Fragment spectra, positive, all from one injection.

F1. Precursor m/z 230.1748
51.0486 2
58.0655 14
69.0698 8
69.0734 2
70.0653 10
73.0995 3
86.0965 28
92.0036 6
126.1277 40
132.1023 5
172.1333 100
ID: Ion C12H24NO3+, likely [M+H]+ of C12H23NO3; structure open. (p = 0.93). RT = 380 s CE 53.
Ranked candidates for C12H23NO3 [M+H]+: 4-methyl-2-[(2-methyl-4-oxopentan-2-yl)amino]pentanoic acid, CC(=O)CC(C)(C)NC(CC(C)C)C(=O)O (0.08); CCC(C)C(NC(C)(C)CC(C)=O)C(=O)O (in silico) (0.05); other (0.87)
Peaks: 172.1333 C9H18NO2+ (loss of C3H6O); 132.1023 C6H14NO2+ (loss of C6H10O); 126.1277 C8H16N+ (loss of C4H8O3); 86.0965 C5H12N+ (loss of C7H12O3); 70.0653 C4H8N+ (loss of C8H16O3); 69.0698 C5H9+ (loss of C7H15NO3); 58.0655 C3H8N+ (loss of C9H16O3)

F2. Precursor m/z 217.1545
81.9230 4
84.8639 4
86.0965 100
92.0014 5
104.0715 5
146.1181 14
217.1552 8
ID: Ion C10H21N2O3+, likely [M+H]+ of C10H20N2O3; structure open. Class: Carboxylic acids and derivatives. (p = 0.95). RT = 380 s CE 53.
Peaks: 217.1552 C10H21N2O3+ (precursor); 146.1181 C7H16NO2+ (loss of C3H5NO); 104.0715 C4H10NO2+ (loss of C6H11NO); 86.0965 C5H12N+ (loss of C5H9NO3)

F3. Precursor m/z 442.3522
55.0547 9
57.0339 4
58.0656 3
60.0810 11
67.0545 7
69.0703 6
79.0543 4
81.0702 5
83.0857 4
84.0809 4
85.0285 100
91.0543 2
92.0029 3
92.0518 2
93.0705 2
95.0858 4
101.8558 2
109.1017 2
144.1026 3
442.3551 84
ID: CAR 18:1;O, C25H47NO5, [M+H]+; acylcarnitine by its class-specific fragments. RT = 383 s CE 53.
Peaks: 442.3551 C25H48NO5+ (precursor); 95.0858 C7H11+; 85.0285 C4H5O2+; 84.0809 C5H10N+; 83.0857 C6H11+; 81.0702 C6H9+; 69.0703 C5H9+; 67.0545 C5H7+; 60.0810 C3H10N+; 57.0339 C3H5O+; 55.0547 C4H7+

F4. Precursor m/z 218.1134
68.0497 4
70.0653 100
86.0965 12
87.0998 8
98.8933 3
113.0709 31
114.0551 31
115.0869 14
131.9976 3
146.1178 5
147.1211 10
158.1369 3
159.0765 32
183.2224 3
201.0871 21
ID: Level 3: C8H15N3O4 | [M+H]+ | Acetylcitrulline or isomer | CC(=O)NC(CCCNC(N)=O)C(=O)O. RT = 387 s CE 53.
Peaks: 201.0871 C8H13N2O4+ (loss of NH3); 159.0765 C6H11N2O3+ (loss of C2H5NO); 115.0869 C5H11N2O+ (loss of C3H5NO3); 114.0551 C5H8NO2+ (loss of C3H8N2O2); 113.0709 C5H9N2O+ (loss of C3H7NO3); 70.0653 C4H8N+ (loss of C4H8N2O4)

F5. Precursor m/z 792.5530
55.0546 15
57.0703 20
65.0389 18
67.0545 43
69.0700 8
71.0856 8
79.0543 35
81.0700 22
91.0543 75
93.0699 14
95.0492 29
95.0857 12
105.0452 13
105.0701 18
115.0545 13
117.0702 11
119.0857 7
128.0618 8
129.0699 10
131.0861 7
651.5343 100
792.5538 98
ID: Level 3: PE 40:6 | C45H78NO8P | [M+H]+. RT = 393 s CE 53.
Peaks: 792.5538 C45H79NO8P+ (precursor); 651.5343 C43H71O4+ (loss of C2H8NO4P); 131.0861 C10H11+; 129.0699 C10H9+; 119.0857 C9H11+; 117.0702 C9H9+; 115.0545 C9H7+; 105.0701 C8H9+; 95.0857 C7H11+; 95.0492 C6H7O+; 93.0699 C7H9+; 91.0543 C7H7+; 81.0700 C6H9+; 79.0543 C6H7+; 71.0856 C5H11+; 69.0700 C5H9+; 67.0545 C5H7+; 65.0389 C5H5+; 57.0703 C4H9+; 55.0546 C4H7+

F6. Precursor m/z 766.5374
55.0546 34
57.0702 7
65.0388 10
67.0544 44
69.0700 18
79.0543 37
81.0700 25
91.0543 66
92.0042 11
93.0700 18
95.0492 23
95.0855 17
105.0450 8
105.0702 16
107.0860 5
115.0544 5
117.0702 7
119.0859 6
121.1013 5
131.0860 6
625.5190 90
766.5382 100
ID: Lipid: PE 38:5 (C43H76NO8P, [M+H]+). RT = 396 s CE 53.
Peaks: 766.5382 C43H77NO8P+ (precursor); 625.5190 C41H69O4+ (loss of C2H8NO4P); 131.0860 C10H11+; 121.1013 C9H13+; 119.0859 C9H11+; 117.0702 C9H9+; 115.0544 C9H7+; 107.0860 C8H11+; 105.0702 C8H9+; 95.0855 C7H11+; 95.0492 C6H7O+; 93.0700 C7H9+; 91.0543 C7H7+; 81.0700 C6H9+; 79.0543 C6H7+; 69.0700 C5H9+; 67.0544 C5H7+; 65.0388 C5H5+; 57.0702 C4H9+; 55.0546 C4H7+

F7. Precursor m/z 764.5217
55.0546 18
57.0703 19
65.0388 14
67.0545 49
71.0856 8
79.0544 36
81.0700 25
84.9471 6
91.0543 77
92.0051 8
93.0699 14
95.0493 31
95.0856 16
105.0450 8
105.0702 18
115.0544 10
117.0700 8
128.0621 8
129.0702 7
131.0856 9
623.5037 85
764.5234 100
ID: Level 3: PE 38:6 | C43H74NO8P | [M+H]+. RT = 396 s CE 53.
Peaks: 764.5234 C43H75NO8P+ (precursor); 623.5037 C41H67O4+ (loss of C2H8NO4P); 131.0856 C10H11+; 129.0702 C10H9+; 117.0700 C9H9+; 115.0544 C9H7+; 105.0702 C8H9+; 95.0856 C7H11+; 95.0493 C6H7O+; 93.0699 C7H9+; 91.0543 C7H7+; 81.0700 C6H9+; 79.0544 C6H7+; 71.0856 C5H11+; 67.0545 C5H7+; 65.0388 C5H5+; 57.0703 C4H9+; 55.0546 C4H7+

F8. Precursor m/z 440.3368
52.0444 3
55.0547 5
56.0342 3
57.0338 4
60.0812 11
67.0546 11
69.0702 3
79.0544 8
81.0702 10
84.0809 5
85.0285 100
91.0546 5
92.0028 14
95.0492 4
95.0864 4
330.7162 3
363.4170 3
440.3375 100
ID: Level 3: CAR 18:2;O | C25H45NO5 | [M+H]+. RT = 400 s CE 53.
Peaks: 440.3375 C25H46NO5+ (precursor); 91.0546 C7H7+; 85.0285 C4H5O2+; 84.0809 C5H10N+; 81.0702 C6H9+; 79.0544 C6H7+; 67.0546 C5H7+; 60.0812 C3H10N+; 55.0547 C4H7+

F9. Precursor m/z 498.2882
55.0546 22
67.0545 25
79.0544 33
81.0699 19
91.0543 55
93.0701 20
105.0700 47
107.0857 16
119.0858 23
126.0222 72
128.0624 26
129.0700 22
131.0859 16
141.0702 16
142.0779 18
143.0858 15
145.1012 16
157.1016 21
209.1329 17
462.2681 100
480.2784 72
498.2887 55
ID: Composition C26H44NO6S+; not identified further. (p = 1.00). RT = 404 s CE 53.
Peaks: 498.2887 C26H44NO6S+ (precursor); 480.2784 C26H42NO5S+ (loss of H2O); 462.2681 C26H40NO4S+ (loss of 2 H2O); 209.1329 C16H17+; 157.1016 C12H13+; 145.1012 C11H13+; 143.0858 C11H11+; 142.0779 C11H10+•; 141.0702 C11H9+; 131.0859 C10H11+; 129.0700 C10H9+; 128.0624 C10H8+•; 126.0222 C2H8NO3S+; 119.0858 C9H11+; 107.0857 C8H11+; 105.0700 C8H9+; 93.0701 C7H9+; 91.0543 C7H7+; 81.0699 C6H9+; 79.0544 C6H7+; 67.0545 C5H7+; 55.0546 C4H7+

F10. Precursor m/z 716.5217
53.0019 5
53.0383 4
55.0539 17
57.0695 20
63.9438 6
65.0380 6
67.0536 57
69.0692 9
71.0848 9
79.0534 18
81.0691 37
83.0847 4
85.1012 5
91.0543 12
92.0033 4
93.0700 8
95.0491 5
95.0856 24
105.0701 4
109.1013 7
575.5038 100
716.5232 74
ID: phosphatidylethanolamine; PE 34:2; C39H74NO8P; [M+H]+. RT = 406 s CE 53.
Peaks: 716.5232 C39H75NO8P+ (precursor); 575.5038 C37H67O4+ (loss of C2H8NO4P); 109.1013 C8H13+; 105.0701 C8H9+; 95.0856 C7H11+; 95.0491 C6H7O+; 93.0700 C7H9+; 91.0543 C7H7+; 85.1012 C6H13+; 83.0847 C6H11+; 81.0691 C6H9+; 79.0534 C6H7+; 71.0848 C5H11+; 69.0692 C5H9+; 67.0536 C5H7+; 65.0380 C5H5+; 57.0695 C4H9+; 55.0539 C4H7+; 53.0019 C3HO+

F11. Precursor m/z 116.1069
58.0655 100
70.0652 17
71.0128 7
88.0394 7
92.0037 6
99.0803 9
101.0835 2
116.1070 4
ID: Composition C6H14NO+; not identified further. (p = 1.00). RT = 413 s CE 53.
Peaks: 116.1070 C6H14NO+ (precursor); 99.0803 C6H11O+ (loss of NH3); 70.0652 C4H8N+ (loss of C2H6O); 58.0655 C3H8N+ (loss of C3H6O)

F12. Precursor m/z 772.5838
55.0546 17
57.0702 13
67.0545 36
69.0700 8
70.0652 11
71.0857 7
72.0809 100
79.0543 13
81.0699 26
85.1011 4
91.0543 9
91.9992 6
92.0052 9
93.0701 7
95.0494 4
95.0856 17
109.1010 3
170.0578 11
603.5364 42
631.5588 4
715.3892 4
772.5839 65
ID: [M+H]+ of C43H82NO8P: CCCCCCCCC=CCCCCCCCC(=O)OCC(COP(=O)(O)OCCN(C)C)OC(=O)CCCCCCCC=CCCCCCCCC, or an isomer much like it. (p = 0.96). RT = 413 s CE 53.
Ranked candidates for C43H82NO8P [M+H]+: CCCCCCCCC=CCCCCCCCC(=O)OCC(COP(=O)(O)OCCN(C)C)OC(=O)CCCCCCCC=CCCCCCCCC (0.20); PE-NMe2(22:2(13Z,16Z)/14:0), CCCCCC=CCC=CCCCCCCCCCCCC(=O)OCC(COP(=O)(O)OCCN(C)C)OC(=O)CCCCCCCCCCCCC (0.06); PE-NMe2(14:0/22:2(13Z,16Z)), CCCCCC=CCC=CCCCCCCCCCCCC(=O)OC(COC(=O)CCCCCCCCCCCCC)COP(=O)(O)OCCN(C)C (0.06); PE-NMe2(20:2(11Z,14Z)/16:0), CCCCCC=CCC=CCCCCCCCCCC(=O)OCC(COP(=O)(O)OCCN(C)C)OC(=O)CCCCCCCCCCCCCCC (0.04); PE-NMe2(16:0/20:2(11Z,14Z)), CCCCCC=CCC=CCCCCCCCCCC(=O)OC(COC(=O)CCCCCCCCCCCCCCC)COP(=O)(O)OCCN(C)C (0.04); other (0.60)
Peaks: 772.5839 C43H83NO8P+ (precursor); 603.5364 C39H71O4+ (loss of C4H12NO4P); 170.0578 C4H13NO4P+; 95.0856 C7H11+; 93.0701 C7H9+; 91.0543 C7H7+; 81.0699 C6H9+; 79.0543 C6H7+; 72.0809 C4H10N+; 71.0857 C5H11+; 70.0652 C4H8N+; 69.0700 C5H9+; 67.0545 C5H7+; 57.0702 C4H9+; 55.0546 C4H7+

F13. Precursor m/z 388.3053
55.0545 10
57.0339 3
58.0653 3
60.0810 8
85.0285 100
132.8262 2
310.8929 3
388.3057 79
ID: CAR 14:0;O, C21H41NO5, [M+H]+; acylcarnitine by its class-specific fragments. RT = 414 s CE 53.
Peaks: 388.3057 C21H42NO5+ (precursor); 85.0285 C4H5O2+; 60.0810 C3H10N+; 55.0545 C4H7+

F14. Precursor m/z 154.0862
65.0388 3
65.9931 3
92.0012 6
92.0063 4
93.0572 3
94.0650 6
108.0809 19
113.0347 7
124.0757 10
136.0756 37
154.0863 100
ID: Ion C8H12NO2+, likely [M+H]+ of C8H11NO2; structure open. (p = 0.98). RT = 417 s CE 53.
Ranked candidates for C8H11NO2 [M+H]+: 4-Deoxypyridoxine, Cc1ncc(CO)c(C)c1O (0.36); 5-(hydroxymethyl)-2,6-dimethylpyridin-3-ol, Cc1nc(C)c(CO)cc1O (0.04); 4-(hydroxymethyl)-2,5-dimethylpyridin-3-ol, Cc1cnc(C)c(O)c1CO (0.03); other (0.57)
Peaks: 154.0863 C8H12NO2+ (precursor); 136.0756 C8H10NO+ (loss of H2O); 124.0757 C7H10NO+ (loss of CH2O); 108.0809 C7H10N+ (loss of CH2O2); 94.0650 C6H8N+ (loss of C2H4O2); 65.0388 C5H5+ (loss of C3H7NO2)

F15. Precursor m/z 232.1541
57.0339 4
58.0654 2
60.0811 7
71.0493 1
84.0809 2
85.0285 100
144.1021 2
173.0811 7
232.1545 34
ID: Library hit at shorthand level: CAR 4:0 | C11H22NO4 | [M]+. RT = 419 s CE 53.
Peaks: 232.1545 C11H22NO4+ (precursor); 173.0811 C8H13O4+ (loss of C3H9N); 144.1021 C7H14NO2+ (loss of C4H8O2); 85.0285 C4H5O2+ (loss of C7H17NO2); 84.0809 C5H10N+ (loss of C6H12O4); 71.0493 C4H7O+ (loss of C7H15NO3); 60.0811 C3H10N+ (loss of C8H12O4); 58.0654 C3H8N+ (loss of C8H14O4); 57.0339 C3H5O+ (loss of C8H17NO3)

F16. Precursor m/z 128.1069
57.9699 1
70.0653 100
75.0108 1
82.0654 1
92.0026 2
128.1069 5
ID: Composition C7H14NO+; not identified further. (p = 0.98). RT = 420 s CE 53.
Peaks: 128.1069 C7H14NO+ (precursor); 70.0653 C4H8N+ (loss of C3H6O)

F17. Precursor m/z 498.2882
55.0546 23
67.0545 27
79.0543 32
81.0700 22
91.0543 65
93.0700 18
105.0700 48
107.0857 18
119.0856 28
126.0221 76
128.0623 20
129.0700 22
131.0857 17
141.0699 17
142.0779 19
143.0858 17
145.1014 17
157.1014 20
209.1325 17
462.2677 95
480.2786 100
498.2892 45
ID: Composition C26H44NO6S+; not identified further. (p = 1.00). RT = 425 s CE 53.
Peaks: 498.2892 C26H44NO6S+ (precursor); 480.2786 C26H42NO5S+ (loss of H2O); 462.2677 C26H40NO4S+ (loss of 2 H2O); 209.1325 C16H17+; 157.1014 C12H13+; 145.1014 C11H13+; 143.0858 C11H11+; 142.0779 C11H10+•; 141.0699 C11H9+; 131.0857 C10H11+; 129.0700 C10H9+; 128.0623 C10H8+•; 126.0221 C2H8NO3S+; 119.0856 C9H11+; 107.0857 C8H11+; 105.0700 C8H9+; 93.0700 C7H9+; 91.0543 C7H7+; 81.0700 C6H9+; 79.0543 C6H7+; 67.0545 C5H7+; 55.0546 C4H7+

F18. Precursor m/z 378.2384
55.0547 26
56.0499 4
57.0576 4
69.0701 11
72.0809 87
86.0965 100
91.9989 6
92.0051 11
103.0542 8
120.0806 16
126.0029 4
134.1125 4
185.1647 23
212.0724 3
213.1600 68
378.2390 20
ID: Ion C20H32N3O4+, likely [M+H]+ of C20H31N3O4; structure open. (p = 0.98). RT = 430 s CE 53.
Ranked candidates for C20H31N3O4 [M+H]+: Ile-Val-Phe, CCC(C)C(N)C(=O)NC(C(=O)NC(Cc1ccccc1)C(=O)O)C(C)C (0.44); Leu-Val-Phe, CC(C)CC(N)C(=O)NC(C(=O)NC(Cc1ccccc1)C(=O)O)C(C)C (0.04); Val-Ile-Phe, CCC(C)C(NC(=O)C(N)C(C)C)C(=O)NC(Cc1ccccc1)C(=O)O (0.03); other (0.49)
Peaks: 378.2390 C20H32N3O4+ (precursor); 213.1600 C11H21N2O2+ (loss of C9H11NO2); 185.1647 C10H21N2O+ (loss of C10H11NO3); 120.0806 C8H10N+; 103.0542 C8H7+; 91.9989 CH2NO4+; 86.0965 C5H12N+; 72.0809 C4H10N+; 69.0701 C5H9+; 55.0547 C4H7+

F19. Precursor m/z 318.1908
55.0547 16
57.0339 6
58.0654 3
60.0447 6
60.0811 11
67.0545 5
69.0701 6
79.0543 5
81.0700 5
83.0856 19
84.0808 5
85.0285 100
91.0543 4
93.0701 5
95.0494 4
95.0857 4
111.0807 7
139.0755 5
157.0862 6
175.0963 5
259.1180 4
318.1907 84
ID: Lipid: CAR 8:1;O2 (C15H27NO6, [M+H]+). Only the carbons, unsaturation and extra oxygens of the chain are known. RT = 432 s CE 53.
Peaks: 318.1907 C15H28NO6+ (precursor); 175.0963 C8H15O4+ (loss of C7H13NO2); 157.0862 C8H13O3+ (loss of C7H15NO3); 139.0755 C8H11O2+ (loss of C7H17NO4); 111.0807 C7H11O+; 93.0701 C7H9+; 91.0543 C7H7+; 85.0285 C4H5O2+; 84.0808 C5H10N+; 83.0856 C6H11+; 81.0700 C6H9+; 79.0543 C6H7+; 69.0701 C5H9+; 67.0545 C5H7+; 60.0811 C3H10N+; 60.0447 C2H6NO+; 57.0339 C3H5O+; 55.0547 C4H7+

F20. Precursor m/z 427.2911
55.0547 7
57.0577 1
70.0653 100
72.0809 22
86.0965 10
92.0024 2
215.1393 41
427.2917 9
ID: Ion C21H39N4O5+, likely [M+H]+ of C21H38N4O5; structure open. (p = 0.96). RT = 442 s CE 53.
Ranked candidates for C21H38N4O5 [M+H]+: CC(C)CC(NC(=O)C(N)C(C)C)C(=O)N1CCCC1C(=O)NC(C(=O)O)C(C)C (0.07); CCC(C)C(NC(=O)C(N)C(C)C)C(=O)N1CCCC1C(=O)NC(C(=O)O)C(C)C (in silico) (0.06); CC(C)CC(N)C(=O)NC(C(=O)N1CCCC1C(=O)NC(C(=O)O)C(C)C)C(C)C (in silico) (0.04); CCC(C)C(N)C(=O)NC(C(=O)N1CCCC1C(=O)NC(C(=O)O)C(C)C)C(C)C (in silico) (0.03); other (0.80)
Peaks: 427.2917 C21H39N4O5+ (precursor); 215.1393 C10H19N2O3+; 86.0965 C5H12N+; 72.0809 C4H10N+; 70.0653 C4H8N+; 55.0547 C4H7+

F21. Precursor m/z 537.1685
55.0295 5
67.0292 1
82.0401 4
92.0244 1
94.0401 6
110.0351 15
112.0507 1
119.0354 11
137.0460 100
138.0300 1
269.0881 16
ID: Composition C20H25N8O10+; not identified further. (p = 1.00). RT = 442 s CE 53.
Ranked candidates for C10H12N4O5 [2M+H]+: Inosine, O=c1nc[nH]c2c1ncn2C1OC(CO)C(O)C1O (0.30); other (0.70)
Peaks: 269.0881 C10H13N4O5+; 137.0460 C5H5N4O+; 119.0354 C5H3N4+; 110.0351 C4H4N3O+; 94.0401 C4H4N3+; 82.0401 C3H4N3+; 55.0295 C2H3N2+

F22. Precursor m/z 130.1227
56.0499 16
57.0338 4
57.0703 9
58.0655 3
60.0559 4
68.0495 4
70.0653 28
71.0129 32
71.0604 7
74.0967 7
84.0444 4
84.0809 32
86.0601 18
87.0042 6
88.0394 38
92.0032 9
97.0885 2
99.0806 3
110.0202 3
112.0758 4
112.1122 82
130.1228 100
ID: Ion C7H16NO+, likely [M+H]+ of C7H15NO; structure open. (p = 0.98). RT = 445 s CE 53.
Peaks: 130.1228 C7H16NO+ (precursor); 112.1122 C7H14N+ (loss of H2O); 86.0601 C4H8NO+ (loss of C3H8); 84.0809 C5H10N+ (loss of C2H6O); 74.0967 C4H12N+ (loss of C3H4O); 70.0653 C4H8N+ (loss of C3H8O); 68.0495 C4H6N+ (loss of C3H10O); 57.0703 C4H9+ (loss of C3H7NO); 57.0338 C3H5O+ (loss of C4H11N); 56.0499 C3H6N+ (loss of C4H10O)

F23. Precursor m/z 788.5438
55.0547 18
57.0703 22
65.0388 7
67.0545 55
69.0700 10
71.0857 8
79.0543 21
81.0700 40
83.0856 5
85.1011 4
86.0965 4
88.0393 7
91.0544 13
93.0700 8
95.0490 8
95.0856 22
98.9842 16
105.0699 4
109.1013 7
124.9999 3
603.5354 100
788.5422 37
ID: Level 3: PS 36:2 | C42H78NO10P | [M+H]+. Only the total of carbons and double bonds is known. RT = 445 s CE 53.
Peaks: 788.5422 C42H79NO10P+ (precursor); 603.5354 C39H71O4+ (loss of C3H8NO6P); 109.1013 C8H13+; 105.0699 C8H9+; 98.9842 H4O4P+; 95.0856 C7H11+; 95.0490 C6H7O+; 93.0700 C7H9+; 91.0544 C7H7+; 88.0393 C3H6NO2+; 85.1011 C6H13+; 83.0856 C6H11+; 81.0700 C6H9+; 79.0543 C6H7+; 71.0857 C5H11+; 69.0700 C5H9+; 67.0545 C5H7+; 65.0388 C5H5+; 57.0703 C4H9+; 55.0547 C4H7+

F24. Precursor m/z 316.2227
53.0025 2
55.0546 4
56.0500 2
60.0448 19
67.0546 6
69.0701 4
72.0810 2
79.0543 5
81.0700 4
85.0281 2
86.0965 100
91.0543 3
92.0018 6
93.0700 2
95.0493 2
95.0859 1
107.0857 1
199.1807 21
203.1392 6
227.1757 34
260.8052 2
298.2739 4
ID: Ion C15H30N3O4+, likely [M+H]+ of C15H29N3O4; structure open. (p = 0.95). RT = 446 s CE 53.
Ranked candidates for C15H29N3O4 [M+H]+: Ile-Ile-Ala, CCC(C)C(N)C(=O)NC(C(=O)NC(C)C(=O)O)C(C)CC (0.08); Leu-Leu-Ala, CC(C)CC(N)C(=O)NC(CC(C)C)C(=O)NC(C)C(=O)O (0.06); Ile-Leu-Ala, CCC(C)C(N)C(=O)NC(CC(C)C)C(=O)NC(C)C(=O)O (0.06); Leu-Ile-Ala, CCC(C)C(NC(=O)C(N)CC(C)C)C(=O)NC(C)C(=O)O (0.05); other (0.75)
Peaks: 227.1757 C12H23N2O2+ (loss of C3H7NO2); 203.1392 C9H19N2O3+ (loss of C6H11NO); 199.1807 C11H23N2O+ (loss of C4H7NO3); 86.0965 C5H12N+; 79.0543 C6H7+; 69.0701 C5H9+; 67.0546 C5H7+; 60.0448 C2H6NO+

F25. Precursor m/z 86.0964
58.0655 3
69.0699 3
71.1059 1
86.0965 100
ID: Composition C5H12N+; not identified further. Possibly formed in the source. (p = 0.99). RT = 446 s CE 53.
Peaks: 86.0965 C5H12N+ (precursor); 69.0699 C5H9+ (loss of NH3); 58.0655 C3H8N+ (loss of C2H4)

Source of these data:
Organism: Mus musculus
Instrument: Thermo Q Exactive Orbitrap
Dose: 3 µg per mouse
Treatment: intracerebroventricular leptin
Material: duodenum intestinal content
Time: 4 h after injection
Run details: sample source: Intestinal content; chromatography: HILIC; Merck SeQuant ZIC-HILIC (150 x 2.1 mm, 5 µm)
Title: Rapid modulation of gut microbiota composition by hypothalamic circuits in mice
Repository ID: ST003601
